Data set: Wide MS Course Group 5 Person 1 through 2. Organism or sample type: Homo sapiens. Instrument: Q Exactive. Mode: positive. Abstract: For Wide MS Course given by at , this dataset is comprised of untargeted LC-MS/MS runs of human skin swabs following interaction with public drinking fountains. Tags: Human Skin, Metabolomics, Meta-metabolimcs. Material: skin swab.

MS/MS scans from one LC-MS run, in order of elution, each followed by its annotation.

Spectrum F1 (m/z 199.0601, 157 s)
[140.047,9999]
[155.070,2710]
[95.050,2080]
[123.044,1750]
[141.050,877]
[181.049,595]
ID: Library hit: Syringic acid; C9H10O5; [M+H]+; c1(O)c(OC)cc(C(=O)O)cc1OC.
Peak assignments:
95.050: C6H7O+
123.044: C7H7O2+ (loss of C2H4O3)
140.047: C7H8O3+•
155.070: C8H11O3+ (loss of CO2)
181.049: C9H9O4+ (loss of H2O)

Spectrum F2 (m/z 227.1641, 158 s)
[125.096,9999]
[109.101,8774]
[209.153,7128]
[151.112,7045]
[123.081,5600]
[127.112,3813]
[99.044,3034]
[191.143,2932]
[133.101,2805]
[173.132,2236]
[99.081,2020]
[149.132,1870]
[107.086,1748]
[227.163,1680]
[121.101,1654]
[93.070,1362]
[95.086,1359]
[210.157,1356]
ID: Composition C13H23O3+; not identified further.
Peak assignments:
93.070: C7H9+
95.086: C7H11+
99.044: C5H7O2+
99.081: C6H11O+
107.086: C8H11+
109.101: C8H13+
127.112: C8H15O+
149.132: C11H17+ (loss of C2H6O3)
151.112: C10H15O+ (loss of C3H8O2)
173.132: C13H17+ (loss of 3 H2O)
191.143: C13H19O+ (loss of 2 H2O)
209.153: C13H21O2+ (loss of H2O)
227.163: C13H23O3+ precursor

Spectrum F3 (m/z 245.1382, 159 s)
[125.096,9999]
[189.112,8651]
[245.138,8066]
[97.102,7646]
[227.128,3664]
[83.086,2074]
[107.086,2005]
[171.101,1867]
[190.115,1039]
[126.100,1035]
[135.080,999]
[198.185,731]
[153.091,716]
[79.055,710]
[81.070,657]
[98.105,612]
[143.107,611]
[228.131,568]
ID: Composition C12H21O5+; not identified further.
Peak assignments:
79.055: C6H7+
81.070: C6H9+
83.086: C6H11+
97.102: C7H13+
107.086: C8H11+
143.107: C8H15O2+
153.091: C9H13O2+ (loss of C3H8O3)
171.101: C9H15O3+ (loss of C3H6O2)
189.112: C9H17O4+ (loss of C3H4O)
227.128: C12H19O4+ (loss of H2O)
245.138: C12H21O5+ precursor

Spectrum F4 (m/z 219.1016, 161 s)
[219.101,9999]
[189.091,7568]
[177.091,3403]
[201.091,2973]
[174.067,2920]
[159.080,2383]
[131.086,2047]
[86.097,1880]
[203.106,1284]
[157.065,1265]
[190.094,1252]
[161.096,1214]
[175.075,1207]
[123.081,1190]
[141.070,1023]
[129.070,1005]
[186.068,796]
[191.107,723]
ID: Precursor ion composition C13H15O3+; no structure assigned.
Peak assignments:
129.070: C10H9+ (loss of C3H6O3)
131.086: C10H11+ (loss of C3H4O3)
141.070: C11H9+ (loss of C2H6O3)
157.065: C11H9O+ (loss of C2H6O2)
159.080: C11H11O+ (loss of C2H4O2)
161.096: C11H13O+ (loss of C2H2O2)
174.067: C11H10O2+•
175.075: C11H11O2+ (loss of C2H4O)
177.091: C11H13O2+ (loss of C2H2O)
186.068: C12H10O2+•
189.091: C12H13O2+ (loss of CH2O)
191.107: C12H15O2+ (loss of CO)
201.091: C13H13O2+ (loss of H2O)
219.101: C13H15O3+ precursor

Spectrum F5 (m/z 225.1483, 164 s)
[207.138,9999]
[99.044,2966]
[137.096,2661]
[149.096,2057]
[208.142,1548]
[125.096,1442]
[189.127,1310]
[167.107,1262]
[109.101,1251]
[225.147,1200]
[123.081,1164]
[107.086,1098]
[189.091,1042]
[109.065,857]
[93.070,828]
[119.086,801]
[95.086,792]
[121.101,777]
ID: Composition C13H21O3+; not identified further.
Peak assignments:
93.070: C7H9+
95.086: C7H11+
99.044: C5H7O2+
107.086: C8H11+
109.065: C7H9O+
109.101: C8H13+
119.086: C9H11+
137.096: C9H13O+ (loss of C4H8O2)
149.096: C10H13O+ (loss of C3H8O2)
167.107: C10H15O2+ (loss of C3H6O)
189.127: C13H17O+ (loss of 2 H2O)
207.138: C13H19O2+ (loss of H2O)
225.147: C13H21O3+ precursor

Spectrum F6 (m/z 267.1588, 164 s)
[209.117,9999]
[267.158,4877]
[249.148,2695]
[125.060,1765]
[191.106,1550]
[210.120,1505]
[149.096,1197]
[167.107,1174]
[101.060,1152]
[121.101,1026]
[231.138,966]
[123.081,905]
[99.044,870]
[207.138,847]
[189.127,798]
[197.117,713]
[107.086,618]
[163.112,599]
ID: Composition C15H23O4+; not identified further.
Peak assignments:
99.044: C5H7O2+
101.060: C5H9O2+
107.086: C8H11+
125.060: C7H9O2+
149.096: C10H13O+
163.112: C11H15O+
167.107: C10H15O2+
189.127: C13H17O+ (loss of C2H6O3)
191.106: C12H15O2+ (loss of C3H8O2)
197.117: C11H17O3+ (loss of C4H6O)
207.138: C13H19O2+ (loss of C2H4O2)
209.117: C12H17O3+ (loss of C3H6O)
231.138: C15H19O2+ (loss of 2 H2O)
249.148: C15H21O3+ (loss of H2O)
267.158: C15H23O4+ precursor

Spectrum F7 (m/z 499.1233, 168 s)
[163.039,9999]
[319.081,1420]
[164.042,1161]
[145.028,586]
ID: [M+H-H2O]+ of Isochlorogenic acid A (C25H24O12); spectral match. O=C(C=Cc1ccc(O)c(O)c1)OC1CC(O)(C(=O)O)CC(OC(=O)C=Cc2ccc(O)c(O)c2)C1O Alternative with the same formula: Cynarin (O=C(C=Cc1ccc(O)c(O)c1)OC1CC(OC(=O)C=Cc2ccc(O)c(O)c2)(C(=O)O)CC(O)C1O).
Peak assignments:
145.028: C9H5O2+
163.039: C9H7O3+
319.081: C16H15O7+

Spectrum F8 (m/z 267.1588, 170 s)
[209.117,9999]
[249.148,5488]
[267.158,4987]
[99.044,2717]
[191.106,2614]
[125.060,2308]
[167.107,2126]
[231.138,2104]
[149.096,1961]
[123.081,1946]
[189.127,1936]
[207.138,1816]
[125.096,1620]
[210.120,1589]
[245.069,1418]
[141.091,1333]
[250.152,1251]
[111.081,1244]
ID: Composition C15H23O4+; not identified further.
Peak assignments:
99.044: C5H7O2+
111.081: C7H11O+
125.060: C7H9O2+
141.091: C8H13O2+
149.096: C10H13O+
167.107: C10H15O2+
189.127: C13H17O+ (loss of C2H6O3)
191.106: C12H15O2+ (loss of C3H8O2)
207.138: C13H19O2+ (loss of C2H4O2)
209.117: C12H17O3+ (loss of C3H6O)
231.138: C15H19O2+ (loss of 2 H2O)
249.148: C15H21O3+ (loss of H2O)
267.158: C15H23O4+ precursor

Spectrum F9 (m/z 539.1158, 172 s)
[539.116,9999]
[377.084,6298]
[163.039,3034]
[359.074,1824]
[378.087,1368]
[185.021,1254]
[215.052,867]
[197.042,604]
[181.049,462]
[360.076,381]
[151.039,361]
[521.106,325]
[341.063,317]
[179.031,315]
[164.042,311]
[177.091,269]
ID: Composition C25H24NaO12+; not identified further.
Peak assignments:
151.039: C8H7O3+
163.039: C9H7O3+
177.091: C11H13O2+
179.031: C7H8NaO4+
181.049: C9H9O4+
185.021: C9H6NaO3+
197.042: C7H10NaO5+
215.052: C7H12NaO6+
341.063: C16H14NaO7+
359.074: C16H16NaO8+
377.084: C16H18NaO9+
521.106: C25H22NaO11+ (loss of H2O)
539.116: C25H24NaO12+ precursor

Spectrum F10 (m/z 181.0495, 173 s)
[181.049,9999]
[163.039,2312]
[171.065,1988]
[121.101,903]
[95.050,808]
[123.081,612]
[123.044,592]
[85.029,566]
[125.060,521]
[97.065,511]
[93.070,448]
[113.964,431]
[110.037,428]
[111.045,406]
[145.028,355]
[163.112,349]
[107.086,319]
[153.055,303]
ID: Composition C9H9O4+; not identified further. Possibly formed in the source.
Peak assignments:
85.029: C4H5O2+ (loss of C5H4O2)
93.070: C7H9+ (loss of C2O4)
95.050: C6H7O+ (loss of C3H2O3)
97.065: C6H9O+ (loss of C3O3)
110.037: C6H6O2+•
111.045: C6H7O2+ (loss of C3H2O2)
123.044: C7H7O2+ (loss of C2H2O2)
125.060: C7H9O2+ (loss of C2O2)
145.028: C9H5O2+ (loss of 2 H2O)
153.055: C8H9O3+ (loss of CO)
163.039: C9H7O3+ (loss of H2O)
181.049: C9H9O4+ precursor

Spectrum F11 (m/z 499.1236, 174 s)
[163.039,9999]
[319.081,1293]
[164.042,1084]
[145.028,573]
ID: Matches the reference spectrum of Isochlorogenic acid A. Formula C25H24O12, ion [M+H-H2O]+, structure Oc1ccc(C=CC(=O)OC2CC(O)(C(=O)O)CC(OC(=O)C=Cc3ccc(O)c(O)c3)C2O)cc1O. Alternative with the same formula: Cynarin (O=C(C=Cc1ccc(O)c(O)c1)OC1CC(OC(=O)C=Cc2ccc(O)c(O)c2)(C(=O)O)CC(O)C1O).
Peak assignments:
145.028: C9H5O2+
163.039: C9H7O3+
319.081: C16H15O7+

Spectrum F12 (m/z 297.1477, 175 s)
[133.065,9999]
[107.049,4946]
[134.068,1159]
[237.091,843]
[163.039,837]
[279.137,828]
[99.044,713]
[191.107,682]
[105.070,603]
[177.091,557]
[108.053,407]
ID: Composition C19H21O3+; not identified further.
Peak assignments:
99.044: C5H7O2+
105.070: C8H9+
107.049: C7H7O+
133.065: C9H9O+
163.039: C9H7O3+
177.091: C11H13O2+
191.107: C12H15O2+
237.091: C16H13O2+ (loss of C3H8O)
279.137: C19H19O2+ (loss of H2O)

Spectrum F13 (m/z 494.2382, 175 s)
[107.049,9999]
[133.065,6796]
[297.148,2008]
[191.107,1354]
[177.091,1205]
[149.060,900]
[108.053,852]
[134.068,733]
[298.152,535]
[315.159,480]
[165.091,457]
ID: C25H32O9, seen as [M+NH4]+. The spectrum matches 1,7-bis(4-hydroxyphenyl)-5-[(2R,3R,4S,5S,6R)-3,4,5-trihydroxy-6-(hydroxymethyl)oxan-2-yl]oxyheptan-3-one, O=C(CCc1ccc(O)cc1)CC(CCc1ccc(O)cc1)OC1OC(CO)C(O)C(O)C1O (MSI level 2). No standard was run, so an isomer is possible.
Peak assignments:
107.049: C7H7O+
133.065: C9H9O+
149.060: C9H9O2+
165.091: C10H13O2+
177.091: C11H13O2+
191.107: C12H15O2+
297.148: C19H21O3+
315.159: C19H23O4+

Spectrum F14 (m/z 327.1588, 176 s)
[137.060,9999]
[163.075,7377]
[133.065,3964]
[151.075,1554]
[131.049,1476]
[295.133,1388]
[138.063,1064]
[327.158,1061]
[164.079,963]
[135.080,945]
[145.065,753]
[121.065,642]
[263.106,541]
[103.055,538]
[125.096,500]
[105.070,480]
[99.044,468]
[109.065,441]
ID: Composition C20H23O4+; not identified further.
Peak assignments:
99.044: C5H7O2+
103.055: C8H7+
105.070: C8H9+
109.065: C7H9O+
121.065: C8H9O+
131.049: C9H7O+
133.065: C9H9O+
137.060: C8H9O2+
145.065: C10H9O+
151.075: C9H11O2+
163.075: C10H11O2+
263.106: C18H15O2+ (loss of C2H8O2)
295.133: C19H19O3+ (loss of CH4O)
327.158: C20H23O4+ precursor
Possible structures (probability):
Secoisolariciresinol, COc1cc(CC(CO)C(CO)Cc2ccc(O)c(OC)c2)ccc1O as [M+H-2H2O]+ (30%)
COc1ccc2c(c1)CC(C1COc3ccc(OC)cc3C1)CO2 as [M+H]+ (3%)
not listed (67%)

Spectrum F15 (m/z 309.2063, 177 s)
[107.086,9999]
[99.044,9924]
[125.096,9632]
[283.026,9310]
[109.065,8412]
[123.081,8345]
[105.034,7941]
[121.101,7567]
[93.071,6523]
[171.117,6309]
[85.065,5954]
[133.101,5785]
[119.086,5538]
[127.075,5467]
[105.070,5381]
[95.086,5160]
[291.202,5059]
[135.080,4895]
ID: Composition C18H29O4+; not identified further.
Peak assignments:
85.065: C5H9O+
95.086: C7H11+
99.044: C5H7O2+
105.034: C7H5O+
105.070: C8H9+
107.086: C8H11+
109.065: C7H9O+
119.086: C9H11+
127.075: C7H11O2+

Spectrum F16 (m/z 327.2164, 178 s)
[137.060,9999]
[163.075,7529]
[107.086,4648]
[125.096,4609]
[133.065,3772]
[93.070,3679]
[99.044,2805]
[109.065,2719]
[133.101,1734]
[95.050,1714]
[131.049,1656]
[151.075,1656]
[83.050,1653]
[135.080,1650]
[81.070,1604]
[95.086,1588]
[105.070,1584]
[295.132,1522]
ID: Ion C18H31O5+, likely [M+H]+ of C18H30O5; structure open.
Peak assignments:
81.070: C6H9+
83.050: C5H7O+
93.070: C7H9+
95.050: C6H7O+
95.086: C7H11+
99.044: C5H7O2+
105.070: C8H9+
107.086: C8H11+
109.065: C7H9O+
131.049: C9H7O+
133.065: C9H9O+
137.060: C8H9O2+
151.075: C9H11O2+
163.075: C10H11O2+

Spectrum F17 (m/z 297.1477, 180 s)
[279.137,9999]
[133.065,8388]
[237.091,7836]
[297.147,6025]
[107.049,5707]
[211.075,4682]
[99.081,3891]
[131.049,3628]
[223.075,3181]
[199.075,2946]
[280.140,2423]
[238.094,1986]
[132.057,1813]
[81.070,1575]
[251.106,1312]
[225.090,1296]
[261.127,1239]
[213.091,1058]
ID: Ion C19H21O3+, likely [M+H]+ of C19H20O3; structure open.
Peak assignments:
81.070: C6H9+
99.081: C6H11O+
107.049: C7H7O+
131.049: C9H7O+
132.057: C9H8O+•
133.065: C9H9O+
199.075: C13H11O2+ (loss of C6H10O)
211.075: C14H11O2+ (loss of C5H10O)
213.091: C14H13O2+ (loss of C5H8O)
223.075: C15H11O2+ (loss of C4H10O)
225.090: C15H13O2+ (loss of C4H8O)
237.091: C16H13O2+ (loss of C3H8O)
251.106: C17H15O2+ (loss of C2H6O)
261.127: C19H17O+ (loss of 2 H2O)
279.137: C19H19O2+ (loss of H2O)
297.147: C19H21O3+ precursor

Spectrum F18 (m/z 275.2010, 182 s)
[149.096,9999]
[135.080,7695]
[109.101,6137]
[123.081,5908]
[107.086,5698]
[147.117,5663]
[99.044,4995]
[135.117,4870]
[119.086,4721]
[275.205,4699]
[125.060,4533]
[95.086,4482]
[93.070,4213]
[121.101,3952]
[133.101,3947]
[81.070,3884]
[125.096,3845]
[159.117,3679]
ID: Composition C18H27O2+; not identified further.
Peak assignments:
81.070: C6H9+
93.070: C7H9+
95.086: C7H11+
99.044: C5H7O2+
107.086: C8H11+
109.101: C8H13+
119.086: C9H11+
125.060: C7H9O2+
135.117: C10H15+
147.117: C11H15+
149.096: C10H13O+
159.117: C12H15+

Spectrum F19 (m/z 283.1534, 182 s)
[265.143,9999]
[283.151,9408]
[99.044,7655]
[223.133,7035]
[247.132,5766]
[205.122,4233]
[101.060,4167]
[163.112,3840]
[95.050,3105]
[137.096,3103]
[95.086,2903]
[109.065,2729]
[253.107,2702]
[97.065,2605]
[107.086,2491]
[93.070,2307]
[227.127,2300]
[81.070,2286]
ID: No confident match or formula.

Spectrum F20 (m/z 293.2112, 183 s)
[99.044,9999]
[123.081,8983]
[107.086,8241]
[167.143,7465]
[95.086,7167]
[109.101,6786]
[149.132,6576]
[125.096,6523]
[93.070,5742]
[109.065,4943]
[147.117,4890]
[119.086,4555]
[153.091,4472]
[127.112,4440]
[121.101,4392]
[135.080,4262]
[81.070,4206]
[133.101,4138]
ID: Composition C18H29O3+; not identified further.
Peak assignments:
81.070: C6H9+
93.070: C7H9+
95.086: C7H11+
99.044: C5H7O2+
107.086: C8H11+
109.065: C7H9O+
109.101: C8H13+
119.086: C9H11+
127.112: C8H15O+
147.117: C11H15+
149.132: C11H17+
153.091: C9H13O2+
167.143: C11H19O+

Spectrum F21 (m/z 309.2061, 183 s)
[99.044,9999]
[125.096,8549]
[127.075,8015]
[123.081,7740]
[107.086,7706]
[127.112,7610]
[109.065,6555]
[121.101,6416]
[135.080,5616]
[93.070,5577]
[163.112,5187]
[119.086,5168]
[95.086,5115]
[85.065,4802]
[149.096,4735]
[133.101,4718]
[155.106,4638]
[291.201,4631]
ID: Composition C18H29O4+; not identified further.
Peak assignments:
85.065: C5H9O+
93.070: C7H9+
95.086: C7H11+
99.044: C5H7O2+
107.086: C8H11+
109.065: C7H9O+
119.086: C9H11+
127.075: C7H11O2+
127.112: C8H15O+
149.096: C10H13O+
155.106: C9H15O2+
163.112: C11H15O+

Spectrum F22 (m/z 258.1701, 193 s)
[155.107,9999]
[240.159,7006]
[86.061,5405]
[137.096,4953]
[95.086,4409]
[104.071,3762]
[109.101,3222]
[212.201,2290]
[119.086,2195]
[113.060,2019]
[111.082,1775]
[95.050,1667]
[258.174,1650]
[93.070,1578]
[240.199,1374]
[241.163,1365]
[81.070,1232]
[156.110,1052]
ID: Composition C13H24NO4+; not identified further.
Peak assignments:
81.070: C6H9+
86.061: C4H8NO+
93.070: C7H9+
95.050: C6H7O+
95.086: C7H11+
104.071: C4H10NO2+
109.101: C8H13+
113.060: C6H9O2+
119.086: C9H11+
137.096: C9H13O+
155.107: C9H15O2+
240.159: C13H22NO3+ (loss of H2O)

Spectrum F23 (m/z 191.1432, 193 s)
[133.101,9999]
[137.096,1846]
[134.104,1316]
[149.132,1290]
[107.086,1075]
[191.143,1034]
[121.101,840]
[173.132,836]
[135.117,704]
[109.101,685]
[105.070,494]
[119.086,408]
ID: Composition C13H19O+; not identified further.
Peak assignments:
105.070: C8H9+ (loss of C5H10O)
107.086: C8H11+ (loss of C5H8O)
109.101: C8H13+ (loss of C5H6O)
119.086: C9H11+ (loss of C4H8O)
135.117: C10H15+ (loss of C3H4O)
137.096: C9H13O+ (loss of C4H6)
149.132: C11H17+ (loss of C2H2O)
173.132: C13H17+ (loss of H2O)
191.143: C13H19O+ precursor
Possible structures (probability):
CC1=CC(=O)CC(C)(C)C1C=CC(C)O as [M+H-H2O]+ (5%)
4-(2,6,6-Trimethylcyclohexa-1,3-dienyl)but-3-en-2-one, CC(=O)C=CC1=C(C)C=CCC1(C)C as [M+H]+ (5%)
CC(=O)C=CC1C(C)=CCC(O)C1(C)C as [M+H-H2O]+ (4%)
Megastigmatrienone, C=CC=CC1C(C)=CC(=O)CC1(C)C as [M+H]+ (3%)
not listed (83%)

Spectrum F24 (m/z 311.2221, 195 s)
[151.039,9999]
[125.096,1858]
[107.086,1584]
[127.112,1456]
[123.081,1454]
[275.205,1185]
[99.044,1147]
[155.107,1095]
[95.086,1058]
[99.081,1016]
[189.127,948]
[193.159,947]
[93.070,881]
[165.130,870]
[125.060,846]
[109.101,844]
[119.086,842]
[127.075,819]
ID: Composition C18H31O4+; not identified further.
Peak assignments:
93.070: C7H9+
95.086: C7H11+
99.044: C5H7O2+
99.081: C6H11O+
107.086: C8H11+
109.101: C8H13+
119.086: C9H11+
125.060: C7H9O2+
127.075: C7H11O2+
127.112: C8H15O+
151.039: C8H7O3+
155.107: C9H15O2+
193.159: C13H21O+

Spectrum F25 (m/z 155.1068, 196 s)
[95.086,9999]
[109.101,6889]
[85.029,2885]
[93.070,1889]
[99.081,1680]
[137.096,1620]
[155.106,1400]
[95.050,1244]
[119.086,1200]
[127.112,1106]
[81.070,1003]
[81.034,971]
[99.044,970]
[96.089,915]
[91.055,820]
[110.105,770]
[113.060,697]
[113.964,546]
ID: Composition C9H15O2+; not identified further.
Peak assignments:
81.034: C5H5O+ (loss of C4H10O)
81.070: C6H9+ (loss of C3H6O2)
85.029: C4H5O2+ (loss of C5H10)
91.055: C7H7+ (loss of C2H8O2)
93.070: C7H9+ (loss of C2H6O2)
95.050: C6H7O+ (loss of C3H8O)
95.086: C7H11+ (loss of C2H4O2)
99.044: C5H7O2+ (loss of C4H8)
99.081: C6H11O+ (loss of C3H4O)
109.101: C8H13+ (loss of CH2O2)
113.060: C6H9O2+ (loss of C3H6)
119.086: C9H11+ (loss of 2 H2O)
127.112: C8H15O+ (loss of CO)
137.096: C9H13O+ (loss of H2O)
155.106: C9H15O2+ precursor

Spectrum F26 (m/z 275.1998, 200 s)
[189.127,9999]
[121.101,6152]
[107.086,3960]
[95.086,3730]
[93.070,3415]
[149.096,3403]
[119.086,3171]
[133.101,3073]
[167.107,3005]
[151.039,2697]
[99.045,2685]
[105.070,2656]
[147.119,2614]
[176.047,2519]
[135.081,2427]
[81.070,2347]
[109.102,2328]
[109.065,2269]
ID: Not annotated.

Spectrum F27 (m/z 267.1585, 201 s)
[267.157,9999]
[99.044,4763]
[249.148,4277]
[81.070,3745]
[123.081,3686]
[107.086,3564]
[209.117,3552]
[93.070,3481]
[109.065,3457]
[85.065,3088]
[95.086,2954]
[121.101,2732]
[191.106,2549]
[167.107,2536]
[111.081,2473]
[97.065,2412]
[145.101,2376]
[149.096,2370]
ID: Unknown.

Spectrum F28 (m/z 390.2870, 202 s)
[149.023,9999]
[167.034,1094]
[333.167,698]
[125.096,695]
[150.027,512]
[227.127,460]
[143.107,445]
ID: Unassigned.

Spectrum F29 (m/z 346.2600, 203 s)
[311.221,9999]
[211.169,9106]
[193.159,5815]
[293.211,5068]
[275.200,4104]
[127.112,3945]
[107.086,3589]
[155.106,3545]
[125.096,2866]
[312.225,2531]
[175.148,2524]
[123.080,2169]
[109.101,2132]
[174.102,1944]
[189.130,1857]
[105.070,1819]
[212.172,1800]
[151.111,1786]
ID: Ion C18H36NO5+, likely [M+NH4]+ of C18H32O5; structure open.
Peak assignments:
105.070: C8H9+
107.086: C8H11+
109.101: C8H13+
127.112: C8H15O+
151.111: C10H15O+
155.106: C9H15O2+
175.148: C13H19+
211.169: C13H23O2+
275.200: C18H27O2+ (loss of H9NO3)
293.211: C18H29O3+ (loss of 2 H2O + NH3)
311.221: C18H31O4+ (loss of H2O + NH3)
